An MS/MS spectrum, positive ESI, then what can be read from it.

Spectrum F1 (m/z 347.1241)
186.0915	6 C12H12NO+ (C5H7NO5 lost)
187.1456	5
200.1074	5 C13H14NO+ (C4H5NO5 lost)
202.0864	22 C12H12NO2+ (C5H7NO4 lost)
214.0862	28 C13H12NO2+ (C4H7NO4 lost)
230.0813	100 C13H12NO3+ (C4H7NO3 lost)
231.0845	9
242.0807	6 C14H12NO3+ (C3H7NO3 lost)
255.1130	15 C15H15N2O2+ (C2H4O4 lost)
258.0761	39 C14H12NO4+ (C3H7NO2 lost)
269.0927	5 C15H13N2O3+ (C2H6O3 lost)
283.1079	25 C16H15N2O3+ (CH2O2 + H2O lost)
287.1025	8 C15H15N2O4+ (C2H4O2 lost)
301.1183	77 C16H17N2O4+ (CH2O2 lost)
302.1223	8
329.1131	45 C17H17N2O5+ (H2O lost)
329.2093	6
347.1239	39 C17H19N2O6+ precursor
Call: Ion C17H19N2O6+, likely [M+H]+ of C17H18N2O6; structure open. RT 173 s.

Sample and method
Source: Alternaria
MS platform: Q Exactive
Preparation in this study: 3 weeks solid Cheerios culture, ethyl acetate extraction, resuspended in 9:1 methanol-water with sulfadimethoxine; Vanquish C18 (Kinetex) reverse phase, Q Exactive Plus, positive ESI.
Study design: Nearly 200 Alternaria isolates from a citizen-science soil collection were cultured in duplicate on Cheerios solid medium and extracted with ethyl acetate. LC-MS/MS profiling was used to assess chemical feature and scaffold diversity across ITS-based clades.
Time: 3 weeks
Method: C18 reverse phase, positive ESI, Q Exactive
Material: fungal culture extract
Extract: ethyl acetate
Data set: Chemical and Genetic Fungal Diversity
Accession: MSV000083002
